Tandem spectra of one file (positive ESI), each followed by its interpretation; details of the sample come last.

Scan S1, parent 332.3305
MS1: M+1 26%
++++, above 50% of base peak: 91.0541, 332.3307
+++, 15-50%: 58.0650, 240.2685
[M]+ of C23H42N: Benzyl-dimethyl-tetradecylammonium, CCCCCCCCCCCCCC[N+](C)(C)Cc1ccccc1, or an isomer much like it. Likely class: Benzene and substituted derivatives. tR 1166 s. Collision energy 50.
Possible structures for C23H42N [M]+ (probability): Benzyl-dimethyl-tetradecylammonium, CCCCCCCCCCCCCC[N+](C)(C)Cc1ccccc1: 0.97; none of these: 0.03
Assigned peaks: 332.3307: C23H42N+ (precursor); 240.2685: C16H34N+ loss of C7H8; 91.0541: C7H7+; 58.0650: C3H8N+

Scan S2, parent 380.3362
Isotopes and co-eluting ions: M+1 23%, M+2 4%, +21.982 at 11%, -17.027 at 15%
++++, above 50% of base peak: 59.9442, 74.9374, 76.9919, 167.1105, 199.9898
Unassigned. tR 1156 s. Collision energy 50.

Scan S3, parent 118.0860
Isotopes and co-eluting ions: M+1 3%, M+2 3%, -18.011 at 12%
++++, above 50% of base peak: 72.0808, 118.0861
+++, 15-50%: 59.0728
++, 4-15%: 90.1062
Composition C5H12NO2+; not identified further. Likely class: Carboxylic acids and derivatives. tR 1160 s. Collision energy 50.
Assigned peaks: 118.0861: C5H12NO2+ (precursor); 72.0808: C4H10N+ loss of CH2O2

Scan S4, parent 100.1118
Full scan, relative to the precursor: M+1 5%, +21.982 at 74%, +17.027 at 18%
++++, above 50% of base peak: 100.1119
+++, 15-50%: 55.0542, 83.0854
Composition C6H14N+; not identified further. tR 1160 s. Collision energy 50.
Assigned peaks: 100.1119: C6H14N+ (precursor); 83.0854: C6H11+ loss of NH3; 55.0542: C4H7+ loss of C2H7N

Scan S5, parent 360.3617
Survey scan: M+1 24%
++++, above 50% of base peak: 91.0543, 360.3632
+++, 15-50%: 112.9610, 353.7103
Composition C25H46N+; not identified further. tR 1161 s. Collision energy 50.
Assigned peaks: 360.3632: C25H46N+ (precursor); 91.0543: C7H7+

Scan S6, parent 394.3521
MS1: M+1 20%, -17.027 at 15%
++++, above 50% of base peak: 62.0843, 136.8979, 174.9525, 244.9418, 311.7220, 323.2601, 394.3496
Not annotated. tR 1163 s. Collision energy 50.

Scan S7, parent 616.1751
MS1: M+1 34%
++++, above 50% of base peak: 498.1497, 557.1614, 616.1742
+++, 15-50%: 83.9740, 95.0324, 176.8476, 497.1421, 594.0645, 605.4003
Unknown. tR 1154 s. Collision energy 50.

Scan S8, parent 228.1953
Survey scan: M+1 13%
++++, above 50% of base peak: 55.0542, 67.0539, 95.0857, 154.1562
Composition C13H26NO2+; not identified further. tR 1161 s. Collision energy 50.
Assigned peaks: 95.0857: C7H11+ loss of C6H15NO2; 67.0539: C5H7+ loss of C8H19NO2; 55.0542: C4H7+ loss of C9H19NO2

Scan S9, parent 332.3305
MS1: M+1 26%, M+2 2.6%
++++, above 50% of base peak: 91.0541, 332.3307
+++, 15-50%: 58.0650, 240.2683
[M]+ of C23H42N: Benzyl-dimethyl-tetradecylammonium, CCCCCCCCCCCCCC[N+](C)(C)Cc1ccccc1, or an isomer much like it. Likely class: Benzene and substituted derivatives. tR 1157 s. Collision energy 50.
Possible structures for C23H42N [M]+ (probability): Benzyl-dimethyl-tetradecylammonium, CCCCCCCCCCCCCC[N+](C)(C)Cc1ccccc1: 0.97; none of these: 0.03
Assigned peaks: 332.3307: C23H42N+ (precursor); 240.2683: C16H34N+ loss of C7H8; 91.0541: C7H7+; 58.0650: C3H8N+

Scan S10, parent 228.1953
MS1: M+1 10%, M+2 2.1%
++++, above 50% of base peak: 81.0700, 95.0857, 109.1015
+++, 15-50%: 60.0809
Composition C13H26NO2+; not identified further. tR 1166 s. Collision energy 50.
Assigned peaks: 109.1015: C8H13+ loss of C5H13NO2; 95.0857: C7H11+ loss of C6H15NO2; 81.0700: C6H9+ loss of C7H17NO2

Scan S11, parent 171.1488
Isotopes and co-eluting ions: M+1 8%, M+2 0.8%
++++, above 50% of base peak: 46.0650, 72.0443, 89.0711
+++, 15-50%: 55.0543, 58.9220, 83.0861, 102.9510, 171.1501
C9H18N2O, seen as [M+H]+; assigned to 3-Cyclohexyl-1,1-dimethylurea, CN(C)C(=O)NC1CCCCC1. Likely class: Organic carbonic acids and derivatives. tR 1164 s. Collision energy 50.
Possible structures for C9H18N2O [M+H]+ (probability): 3-Cyclohexyl-1,1-dimethylurea, CN(C)C(=O)NC1CCCCC1: 0.92; none of these: 0.08
Assigned peaks: 171.1501: C9H19N2O+ (precursor); 89.0711: C3H9N2O+ loss of C6H10; 83.0861: C6H11+ (*C1CCCCC1); 72.0443: C3H6NO+ loss of C6H13N; 55.0543: C4H7+ loss of C5H12N2O; 46.0650: C2H8N+ loss of C7H11NO

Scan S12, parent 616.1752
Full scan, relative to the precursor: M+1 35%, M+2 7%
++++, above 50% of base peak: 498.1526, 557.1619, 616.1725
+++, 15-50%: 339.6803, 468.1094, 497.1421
No confident match or formula. tR 1165 s. Collision energy 50.

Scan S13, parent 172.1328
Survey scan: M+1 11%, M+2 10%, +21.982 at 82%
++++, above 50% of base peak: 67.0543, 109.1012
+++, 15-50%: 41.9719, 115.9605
Composition C9H18NO2+; not identified further. tR 1160 s. Collision energy 50.
Assigned peaks: 109.1012: C8H13+ loss of CH5NO2; 67.0543: C5H7+ loss of C4H11NO2

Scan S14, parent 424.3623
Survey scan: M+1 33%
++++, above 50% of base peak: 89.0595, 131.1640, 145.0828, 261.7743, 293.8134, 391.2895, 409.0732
Unknown. tR 1161 s. Collision energy 50.

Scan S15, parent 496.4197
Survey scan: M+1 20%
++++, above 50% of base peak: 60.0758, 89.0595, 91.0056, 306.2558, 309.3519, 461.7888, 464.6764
No annotation. tR 1166 s. Collision energy 50.

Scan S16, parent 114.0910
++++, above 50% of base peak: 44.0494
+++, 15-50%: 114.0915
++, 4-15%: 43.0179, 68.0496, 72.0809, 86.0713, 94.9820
Composition C6H12NO+; not identified further. tR 1155 s. Collision energy 50.
Assigned peaks: 114.0915: C6H12NO+ (precursor); 72.0809: C4H10N+ loss of C2H2O; 68.0496: C4H6N+ loss of C2H6O; 44.0494: C2H6N+ loss of C4H6O; 43.0179: C2H3O+ loss of C4H9N

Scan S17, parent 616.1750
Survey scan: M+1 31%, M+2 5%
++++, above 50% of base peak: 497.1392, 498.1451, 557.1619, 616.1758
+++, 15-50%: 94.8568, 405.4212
Unassigned. tR 1160 s. Collision energy 50.

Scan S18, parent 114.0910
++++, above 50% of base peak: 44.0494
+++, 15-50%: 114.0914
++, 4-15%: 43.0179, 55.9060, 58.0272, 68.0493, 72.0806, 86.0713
Composition C6H12NO+; not identified further. tR 1161 s. Collision energy 50.
Assigned peaks: 114.0914: C6H12NO+ (precursor); 72.0806: C4H10N+ loss of C2H2O; 68.0493: C4H6N+ loss of C2H6O; 44.0494: C2H6N+ loss of C4H6O; 43.0179: C2H3O+ loss of C4H9N

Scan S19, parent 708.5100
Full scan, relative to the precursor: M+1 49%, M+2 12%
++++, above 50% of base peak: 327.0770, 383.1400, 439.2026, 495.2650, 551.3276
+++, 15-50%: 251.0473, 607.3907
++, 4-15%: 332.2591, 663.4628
Not annotated. tR 1153 s. Collision energy 50.

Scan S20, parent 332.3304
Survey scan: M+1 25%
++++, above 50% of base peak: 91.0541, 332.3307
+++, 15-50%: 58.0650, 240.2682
[M]+ of C23H42N: Benzyl-dimethyl-tetradecylammonium, CCCCCCCCCCCCCC[N+](C)(C)Cc1ccccc1, or an isomer much like it. Likely class: Benzene and substituted derivatives. tR 1161 s. Collision energy 50.
Possible structures for C23H42N [M]+ (probability): Benzyl-dimethyl-tetradecylammonium, CCCCCCCCCCCCCC[N+](C)(C)Cc1ccccc1: 0.97; none of these: 0.03
Assigned peaks: 332.3307: C23H42N+ (precursor); 240.2682: C16H34N+ loss of C7H8; 91.0541: C7H7+; 58.0650: C3H8N+

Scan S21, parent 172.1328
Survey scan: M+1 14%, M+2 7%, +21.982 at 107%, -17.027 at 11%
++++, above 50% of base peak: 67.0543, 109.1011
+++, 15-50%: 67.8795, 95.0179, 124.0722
Composition C9H18NO2+; not identified further. tR 1156 s. Collision energy 50.
Assigned peaks: 109.1011: C8H13+ loss of CH5NO2; 67.0543: C5H7+ loss of C4H11NO2

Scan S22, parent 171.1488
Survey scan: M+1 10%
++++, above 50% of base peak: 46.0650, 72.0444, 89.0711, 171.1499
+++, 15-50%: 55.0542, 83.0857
C9H18N2O, seen as [M+H]+; assigned to 3-Cyclohexyl-1,1-dimethylurea, CN(C)C(=O)NC1CCCCC1. Likely class: Organic carbonic acids and derivatives. tR 1155 s. Collision energy 50.
Possible structures for C9H18N2O [M+H]+ (probability): 3-Cyclohexyl-1,1-dimethylurea, CN(C)C(=O)NC1CCCCC1: 0.92; none of these: 0.08
Assigned peaks: 171.1499: C9H19N2O+ (precursor); 89.0711: C3H9N2O+ loss of C6H10; 83.0857: C6H11+ (*C1CCCCC1); 72.0444: C3H6NO+ loss of C6H13N; 55.0542: C4H7+ loss of C5H12N2O; 46.0650: C2H8N+ loss of C7H11NO

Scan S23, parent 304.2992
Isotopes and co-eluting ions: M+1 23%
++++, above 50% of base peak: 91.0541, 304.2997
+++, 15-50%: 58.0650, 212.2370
[M]+ of C21H38N: Benzododecinium, CCCCCCCCCCCC[N+](C)(C)Cc1ccccc1, or an isomer much like it. Likely class: Benzene and substituted derivatives. tR 1157 s. Collision energy 50.
Possible structures for C21H38N [M]+ (probability): Benzododecinium, CCCCCCCCCCCC[N+](C)(C)Cc1ccccc1: 0.97; none of these: 0.03
Assigned peaks: 304.2997: C21H38N+ (precursor); 212.2370: C14H30N+ loss of C7H8; 91.0541: C7H7+; 58.0650: C3H8N+

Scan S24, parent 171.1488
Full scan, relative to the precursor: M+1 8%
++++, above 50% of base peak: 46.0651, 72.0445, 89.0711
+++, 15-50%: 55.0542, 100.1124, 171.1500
C9H19N2O+; most likely C9H18N2O as [M+H]+. No structure assigned. tR 1159 s. Collision energy 50.
Possible structures for C9H18N2O [M+H]+ (probability): 3-Cyclohexyl-1,1-dimethylurea, CN(C)C(=O)NC1CCCCC1: 0.31; none of these: 0.69
Assigned peaks: 171.1500: C9H19N2O+ (precursor); 100.1124: C6H14N+ loss of C3H5NO; 89.0711: C3H9N2O+ loss of C6H10; 72.0445: C3H6NO+ loss of C6H13N; 55.0542: C4H7+ loss of C5H12N2O; 46.0651: C2H8N+ loss of C7H11NO

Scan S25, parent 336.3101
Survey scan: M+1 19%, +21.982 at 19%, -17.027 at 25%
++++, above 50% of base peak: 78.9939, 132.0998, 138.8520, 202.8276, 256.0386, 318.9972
Not annotated. tR 1162 s. Collision energy 50.

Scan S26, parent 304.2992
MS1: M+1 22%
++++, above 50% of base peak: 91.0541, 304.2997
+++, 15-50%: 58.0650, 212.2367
[M]+ of C21H38N: Benzododecinium, CCCCCCCCCCCC[N+](C)(C)Cc1ccccc1, or an isomer much like it. Likely class: Benzene and substituted derivatives. tR 1167 s. Collision energy 50.
Possible structures for C21H38N [M]+ (probability): Benzododecinium, CCCCCCCCCCCC[N+](C)(C)Cc1ccccc1: 0.97; none of these: 0.03
Assigned peaks: 304.2997: C21H38N+ (precursor); 212.2367: C14H30N+ loss of C7H8; 91.0541: C7H7+; 58.0650: C3H8N+

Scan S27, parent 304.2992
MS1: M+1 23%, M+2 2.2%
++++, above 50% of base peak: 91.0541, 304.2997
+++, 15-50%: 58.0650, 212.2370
[M]+ of C21H38N: Benzododecinium, CCCCCCCCCCCC[N+](C)(C)Cc1ccccc1, or an isomer much like it. tR 1162 s. Collision energy 50.
Possible structures for C21H38N [M]+ (probability): Benzododecinium, CCCCCCCCCCCC[N+](C)(C)Cc1ccccc1: 0.97; none of these: 0.03
Assigned peaks: 304.2997: C21H38N+ (precursor); 212.2370: C14H30N+ loss of C7H8; 91.0541: C7H7+; 58.0650: C3H8N+

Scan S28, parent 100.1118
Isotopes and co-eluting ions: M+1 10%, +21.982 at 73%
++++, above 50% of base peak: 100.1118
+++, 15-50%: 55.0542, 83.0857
Composition C6H14N+; not identified further. tR 1164 s. Collision energy 50.
Assigned peaks: 100.1118: C6H14N+ (precursor); 83.0857: C6H11+ loss of NH3; 55.0542: C4H7+ loss of C2H7N

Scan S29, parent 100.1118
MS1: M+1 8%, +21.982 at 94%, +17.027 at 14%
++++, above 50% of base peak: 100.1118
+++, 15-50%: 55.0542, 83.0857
Composition C6H14N+; not identified further. tR 1154 s. Collision energy 50.
Assigned peaks: 100.1118: C6H14N+ (precursor); 83.0857: C6H11+ loss of NH3; 55.0542: C4H7+ loss of C2H7N

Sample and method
MS platform: Thermo Orbitrap Exploris 240
Run type: pooled QC
Run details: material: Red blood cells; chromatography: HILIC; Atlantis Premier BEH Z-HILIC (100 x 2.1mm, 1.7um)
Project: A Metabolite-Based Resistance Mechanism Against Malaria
